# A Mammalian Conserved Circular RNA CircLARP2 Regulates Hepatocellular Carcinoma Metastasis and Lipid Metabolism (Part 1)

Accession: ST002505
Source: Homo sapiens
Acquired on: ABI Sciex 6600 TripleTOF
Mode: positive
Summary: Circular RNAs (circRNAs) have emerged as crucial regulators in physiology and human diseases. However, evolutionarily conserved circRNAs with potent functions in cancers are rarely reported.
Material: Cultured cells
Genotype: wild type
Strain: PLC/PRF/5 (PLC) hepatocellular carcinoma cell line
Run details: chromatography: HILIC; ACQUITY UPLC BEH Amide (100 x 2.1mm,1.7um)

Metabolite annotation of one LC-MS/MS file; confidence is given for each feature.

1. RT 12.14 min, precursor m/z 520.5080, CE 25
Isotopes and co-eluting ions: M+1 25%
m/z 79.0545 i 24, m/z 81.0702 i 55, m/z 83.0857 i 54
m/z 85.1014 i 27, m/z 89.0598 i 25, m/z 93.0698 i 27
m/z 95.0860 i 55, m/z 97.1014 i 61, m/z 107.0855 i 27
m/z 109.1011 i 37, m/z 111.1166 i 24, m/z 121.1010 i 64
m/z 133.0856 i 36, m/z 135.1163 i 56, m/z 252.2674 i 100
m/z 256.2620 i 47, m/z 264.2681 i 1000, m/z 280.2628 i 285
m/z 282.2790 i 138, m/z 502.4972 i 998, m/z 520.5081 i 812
Lipid: Cer 18:1;O2/16:0 (C34H67NO3, [M+H-H2O]+). Double-bond positions are not determined.
Assigned peaks: m/z 520.5081 C34H66NO2+ (precursor); m/z 502.4972 C34H64NO+ (H2O lost); m/z 282.2790 C18H36NO+; m/z 280.2628 C18H34NO+; m/z 264.2681 C18H34N+; m/z 135.1163 C10H15+; m/z 121.1010 C9H13+; m/z 97.1014 C7H13+; m/z 95.0860 C7H11+; m/z 83.0857 C6H11+; m/z 81.0702 C6H9+

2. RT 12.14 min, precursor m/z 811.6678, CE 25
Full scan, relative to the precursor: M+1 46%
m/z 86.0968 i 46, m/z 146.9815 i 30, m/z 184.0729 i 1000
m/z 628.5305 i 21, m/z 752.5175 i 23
Lipid SM 42:3;O2 (C47H91N2O6P, [M+H]+); chains and positions are not fixed. (p = 0.99).
Assigned peaks: m/z 184.0729 C5H15NO4P+; m/z 86.0968 C5H12N+

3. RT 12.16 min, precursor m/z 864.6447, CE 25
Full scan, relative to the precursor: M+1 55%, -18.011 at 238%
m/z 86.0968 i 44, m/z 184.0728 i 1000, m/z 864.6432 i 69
Level 3: PC 42:5 | C50H90NO8P | [M+H]+. Only the total of carbons and double bonds is known.
Assigned peaks: m/z 864.6432 C50H91NO8P+ (precursor); m/z 184.0728 C5H15NO4P+; m/z 86.0968 C5H12N+

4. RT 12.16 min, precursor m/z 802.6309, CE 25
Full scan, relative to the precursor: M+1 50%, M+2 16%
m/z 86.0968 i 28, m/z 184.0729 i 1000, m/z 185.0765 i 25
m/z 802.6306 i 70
Lipid: PC 37:1 (C45H88NO8P, [M+H]+). Only the total of carbons and double bonds is known.
Assigned peaks: m/z 802.6306 C45H89NO8P+ (precursor); m/z 184.0729 C5H15NO4P+

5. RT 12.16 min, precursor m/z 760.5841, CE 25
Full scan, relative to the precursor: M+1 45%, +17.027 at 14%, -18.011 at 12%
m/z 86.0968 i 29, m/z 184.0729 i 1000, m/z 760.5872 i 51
C42H83NO8P+; most likely C42H82NO8P as [M+H]+. No structure assigned. Class: Glycerophospholipids. (p = 0.94).
Assigned peaks: m/z 760.5872 C42H83NO8P+ (precursor); m/z 184.0729 C5H15NO4P+

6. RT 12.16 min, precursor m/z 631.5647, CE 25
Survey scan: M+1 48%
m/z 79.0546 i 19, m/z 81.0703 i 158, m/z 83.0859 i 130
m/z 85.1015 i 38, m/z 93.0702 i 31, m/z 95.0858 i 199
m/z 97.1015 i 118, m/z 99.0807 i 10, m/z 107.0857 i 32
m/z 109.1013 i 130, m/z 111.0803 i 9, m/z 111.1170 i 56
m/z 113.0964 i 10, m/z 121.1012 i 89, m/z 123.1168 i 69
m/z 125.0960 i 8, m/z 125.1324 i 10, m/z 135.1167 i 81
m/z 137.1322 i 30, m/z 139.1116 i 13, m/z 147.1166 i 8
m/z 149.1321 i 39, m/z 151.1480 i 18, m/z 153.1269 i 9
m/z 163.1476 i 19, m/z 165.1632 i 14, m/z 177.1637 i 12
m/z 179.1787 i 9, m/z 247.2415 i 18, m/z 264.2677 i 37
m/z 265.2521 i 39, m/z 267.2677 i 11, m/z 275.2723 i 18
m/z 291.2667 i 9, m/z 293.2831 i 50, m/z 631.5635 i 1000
C41H75O4+; most likely C41H76O5 as [M+H-H2O]+. No structure assigned. Class: Glycerolipids. (p = 0.95).
Assigned peaks: m/z 631.5635 C41H75O4+ (precursor); m/z 293.2831 C20H37O+; m/z 267.2677 C18H35O+; m/z 265.2521 C18H33O+; m/z 247.2415 C18H31+; m/z 179.1787 C13H23+; m/z 177.1637 C13H21+; m/z 165.1632 C12H21+; m/z 163.1476 C12H19+; m/z 153.1269 C10H17O+; m/z 151.1480 C11H19+; m/z 149.1321 C11H17+; m/z 139.1116 C9H15O+; m/z 137.1322 C10H17+; m/z 135.1167 C10H15+; m/z 125.1324 C9H17+; m/z 125.0960 C8H13O+; m/z 123.1168 C9H15+; m/z 121.1012 C9H13+; m/z 113.0964 C7H13O+; m/z 111.1170 C8H15+; m/z 111.0803 C7H11O+; m/z 109.1013 C8H13+; m/z 107.0857 C8H11+; m/z 99.0807 C6H11O+; m/z 97.1015 C7H13+; m/z 95.0858 C7H11+; m/z 93.0702 C7H9+; m/z 85.1015 C6H13+; m/z 83.0859 C6H11+; m/z 81.0703 C6H9+; m/z 79.0546 C6H7+

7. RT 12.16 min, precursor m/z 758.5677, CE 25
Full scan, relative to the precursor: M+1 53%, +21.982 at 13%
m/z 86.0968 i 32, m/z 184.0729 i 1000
Lipid PC 34:2 (C42H80NO8P, [M+H]+); chains and positions are not fixed. (p = 0.99).
Assigned peaks: m/z 184.0729 C5H15NO4P+

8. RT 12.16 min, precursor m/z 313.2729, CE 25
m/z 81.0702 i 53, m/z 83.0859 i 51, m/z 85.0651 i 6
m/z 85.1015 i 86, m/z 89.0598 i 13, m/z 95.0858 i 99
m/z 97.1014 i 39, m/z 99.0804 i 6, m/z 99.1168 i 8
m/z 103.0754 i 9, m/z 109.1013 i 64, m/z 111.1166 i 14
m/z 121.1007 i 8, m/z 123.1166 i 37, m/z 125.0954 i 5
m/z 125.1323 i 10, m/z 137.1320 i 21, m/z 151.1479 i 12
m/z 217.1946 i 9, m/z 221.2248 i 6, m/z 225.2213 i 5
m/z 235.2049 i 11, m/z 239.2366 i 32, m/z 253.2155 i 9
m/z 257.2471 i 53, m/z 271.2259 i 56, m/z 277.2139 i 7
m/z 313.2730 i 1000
Composition C19H37O3+; not identified further. May be an in-source fragment. (p = 1.00).
Assigned peaks: m/z 313.2730 C19H37O3+ (precursor); m/z 271.2259 C16H31O3+ (C3H6 lost); m/z 257.2471 C16H33O2+ (C3H4O lost); m/z 253.2155 C16H29O2+ (C3H8O lost); m/z 239.2366 C16H31O+ (C3H6O2 lost); m/z 235.2049 C16H27O+ (C3H10O2 lost); m/z 225.2213 C15H29O+ (C4H8O2 lost); m/z 217.1946 C16H25+ (C3H12O3 lost); m/z 151.1479 C11H19+ (C8H18O3 lost); m/z 137.1320 C10H17+ (C9H20O3 lost); m/z 125.1323 C9H17+ (C10H20O3 lost); m/z 125.0954 C8H13O+ (C11H24O2 lost); m/z 123.1166 C9H15+ (C10H22O3 lost); m/z 121.1007 C9H13+ (C10H24O3 lost); m/z 111.1166 C8H15+; m/z 109.1013 C8H13+; m/z 103.0754 C5H11O2+; m/z 99.1168 C7H15+; m/z 99.0804 C6H11O+; m/z 97.1014 C7H13+; m/z 95.0858 C7H11+; m/z 85.1015 C6H13+; m/z 85.0651 C5H9O+; m/z 83.0859 C6H11+; m/z 81.0702 C6H9+

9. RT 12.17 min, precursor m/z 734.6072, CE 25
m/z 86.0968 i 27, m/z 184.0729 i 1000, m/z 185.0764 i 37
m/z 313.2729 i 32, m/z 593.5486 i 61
C41H85NO7P+; most likely C41H84NO7P as [M+H]+. No structure assigned. Class: Glycerophospholipids. (p = 0.97).
Assigned peaks: m/z 593.5486 C38H73O4+ (C3H12NO3P lost); m/z 184.0729 C5H15NO4P+

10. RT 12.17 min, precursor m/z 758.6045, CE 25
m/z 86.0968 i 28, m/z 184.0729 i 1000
C43H85NO7P+; most likely C43H84NO7P as [M+H]+. No structure assigned. Class: Glycerophospholipids. (p = 0.98).
Assigned peaks: m/z 184.0729 C5H15NO4P+

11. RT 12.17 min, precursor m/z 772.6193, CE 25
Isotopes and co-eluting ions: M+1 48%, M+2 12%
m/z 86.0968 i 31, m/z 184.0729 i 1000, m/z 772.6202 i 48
Lipid PC O-36:2 (C44H86NO7P, [M+H]+); chains and positions are not fixed. (p = 0.96).
Assigned peaks: m/z 772.6202 C44H87NO7P+ (precursor); m/z 184.0729 C5H15NO4P+

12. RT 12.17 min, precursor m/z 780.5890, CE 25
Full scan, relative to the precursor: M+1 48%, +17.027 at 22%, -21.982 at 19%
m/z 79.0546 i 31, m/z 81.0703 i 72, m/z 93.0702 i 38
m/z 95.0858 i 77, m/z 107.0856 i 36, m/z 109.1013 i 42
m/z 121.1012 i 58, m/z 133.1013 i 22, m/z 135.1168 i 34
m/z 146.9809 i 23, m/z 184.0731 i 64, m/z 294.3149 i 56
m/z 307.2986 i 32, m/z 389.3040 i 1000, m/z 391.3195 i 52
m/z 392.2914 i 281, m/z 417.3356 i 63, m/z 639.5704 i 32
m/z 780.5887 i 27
Composition C45H83NO7P+; not identified further. Class: Glycerophospholipids. (p = 1.00).
Assigned peaks: m/z 780.5887 C45H83NO7P+ (precursor); m/z 417.3356 C27H45O3+; m/z 392.2914 C20H43NO4P+; m/z 389.3040 C25H41O3+; m/z 294.3149 C20H40N+; m/z 184.0731 C5H15NO4P+; m/z 121.1012 C9H13+; m/z 109.1013 C8H13+; m/z 95.0858 C7H11+; m/z 81.0703 C6H9+

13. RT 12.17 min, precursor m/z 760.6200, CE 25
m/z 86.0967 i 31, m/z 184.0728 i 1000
Lipid PC O-35:1 (C43H86NO7P, [M+H]+); chains and positions are not fixed. (p = 0.93).
Assigned peaks: m/z 184.0728 C5H15NO4P+

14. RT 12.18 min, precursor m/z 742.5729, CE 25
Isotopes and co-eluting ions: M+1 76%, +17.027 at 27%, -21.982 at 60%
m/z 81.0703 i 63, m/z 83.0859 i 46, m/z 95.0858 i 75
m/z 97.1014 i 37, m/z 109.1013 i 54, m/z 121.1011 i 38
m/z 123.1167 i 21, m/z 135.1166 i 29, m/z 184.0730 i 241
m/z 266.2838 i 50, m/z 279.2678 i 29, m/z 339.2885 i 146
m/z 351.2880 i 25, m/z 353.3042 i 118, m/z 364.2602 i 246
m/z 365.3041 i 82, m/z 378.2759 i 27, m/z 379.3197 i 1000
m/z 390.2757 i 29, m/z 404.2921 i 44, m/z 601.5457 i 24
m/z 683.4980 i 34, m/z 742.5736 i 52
C42H81NO7P+; most likely C42H80NO7P as [M+H]+. No structure assigned. Class: Glycerophospholipids. (p = 0.94).
Assigned peaks: m/z 742.5736 C42H81NO7P+ (precursor); m/z 404.2921 C21H43NO4P+; m/z 379.3197 C24H43O3+; m/z 365.3041 C23H41O3+; m/z 364.2602 C18H39NO4P+; m/z 353.3042 C22H41O3+; m/z 339.2885 C21H39O3+; m/z 266.2838 C18H36N+; m/z 184.0730 C5H15NO4P+; m/z 109.1013 C8H13+; m/z 95.0858 C7H11+; m/z 83.0859 C6H11+; m/z 81.0703 C6H9+

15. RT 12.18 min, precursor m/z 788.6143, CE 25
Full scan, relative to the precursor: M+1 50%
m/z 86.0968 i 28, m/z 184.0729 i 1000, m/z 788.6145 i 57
C44H87NO8P+; most likely C44H86NO8P as [M+H]+. No structure assigned. Class: Glycerophospholipids. (p = 0.99).
Assigned peaks: m/z 788.6145 C44H87NO8P+ (precursor); m/z 184.0729 C5H15NO4P+

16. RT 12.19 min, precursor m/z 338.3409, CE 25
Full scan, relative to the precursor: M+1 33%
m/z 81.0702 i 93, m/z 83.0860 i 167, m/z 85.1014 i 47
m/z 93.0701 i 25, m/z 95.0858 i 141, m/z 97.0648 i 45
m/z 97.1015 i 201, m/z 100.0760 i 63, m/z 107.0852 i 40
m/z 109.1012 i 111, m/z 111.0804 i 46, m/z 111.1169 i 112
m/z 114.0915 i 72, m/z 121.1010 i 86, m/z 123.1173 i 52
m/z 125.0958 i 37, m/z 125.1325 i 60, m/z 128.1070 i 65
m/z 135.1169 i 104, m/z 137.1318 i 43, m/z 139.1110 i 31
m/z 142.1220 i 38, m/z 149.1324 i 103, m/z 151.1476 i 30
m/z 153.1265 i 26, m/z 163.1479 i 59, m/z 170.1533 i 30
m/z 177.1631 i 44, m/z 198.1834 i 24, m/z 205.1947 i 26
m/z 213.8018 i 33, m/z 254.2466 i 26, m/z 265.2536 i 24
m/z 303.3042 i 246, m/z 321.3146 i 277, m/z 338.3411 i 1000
C22H44NO+; most likely C22H43NO as [M+H]+. No structure assigned. Class: Fatty Acyls. (p = 0.97).
Assigned peaks: m/z 338.3411 C22H44NO+ (precursor); m/z 321.3146 C22H41O+ (NH3 lost); m/z 303.3042 C22H39+ (H2O + NH3 lost); m/z 265.2536 C18H33O+ (C4H11N lost); m/z 177.1631 C13H21+ (C9H23NO lost); m/z 170.1533 C10H20NO+ (C12H24 lost); m/z 163.1479 C12H19+ (C10H25NO lost); m/z 153.1265 C10H17O+ (C12H27N lost); m/z 151.1476 C11H19+ (C11H25NO lost); m/z 149.1324 C11H17+ (C11H27NO lost); m/z 142.1220 C8H16NO+ (C14H28 lost); m/z 139.1110 C9H15O+ (C13H29N lost); m/z 137.1318 C10H17+; m/z 135.1169 C10H15+; m/z 128.1070 C7H14NO+; m/z 125.1325 C9H17+; m/z 125.0958 C8H13O+; m/z 123.1173 C9H15+; m/z 121.1010 C9H13+; m/z 114.0915 C6H12NO+; m/z 111.1169 C8H15+; m/z 111.0804 C7H11O+; m/z 109.1012 C8H13+; m/z 107.0852 C8H11+; m/z 100.0760 C5H10NO+; m/z 97.1015 C7H13+; m/z 97.0648 C6H9O+; m/z 95.0858 C7H11+; m/z 93.0701 C7H9+; m/z 85.1014 C6H13+; m/z 83.0860 C6H11+; m/z 81.0702 C6H9+

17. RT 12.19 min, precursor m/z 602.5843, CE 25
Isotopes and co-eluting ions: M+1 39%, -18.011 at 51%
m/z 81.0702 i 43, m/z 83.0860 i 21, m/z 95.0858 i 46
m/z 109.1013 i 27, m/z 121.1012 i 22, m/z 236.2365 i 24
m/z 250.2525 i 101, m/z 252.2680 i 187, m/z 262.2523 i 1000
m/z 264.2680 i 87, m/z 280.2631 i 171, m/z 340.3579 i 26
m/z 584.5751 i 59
C40H76NO2+; most likely C40H77NO3 as [M+H-H2O]+. No structure assigned. (p = 0.99).
Assigned peaks: m/z 584.5751 C40H74NO+ (H2O lost); m/z 280.2631 C18H34NO+; m/z 264.2680 C18H34N+; m/z 262.2523 C18H32N+; m/z 252.2680 C17H34N+; m/z 250.2525 C17H32N+; m/z 95.0858 C7H11+; m/z 81.0702 C6H9+

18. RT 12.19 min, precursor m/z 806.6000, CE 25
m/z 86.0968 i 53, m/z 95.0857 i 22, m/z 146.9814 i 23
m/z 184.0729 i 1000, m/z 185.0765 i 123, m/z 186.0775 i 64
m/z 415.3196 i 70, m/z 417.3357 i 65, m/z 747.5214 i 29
Composition C45H86NNaO7P+; not identified further. Class: Glycerophospholipids. This ion alone may not settle the call. (p = 0.91).
Assigned peaks: m/z 417.3357 C27H45O3+; m/z 86.0968 C5H12N+
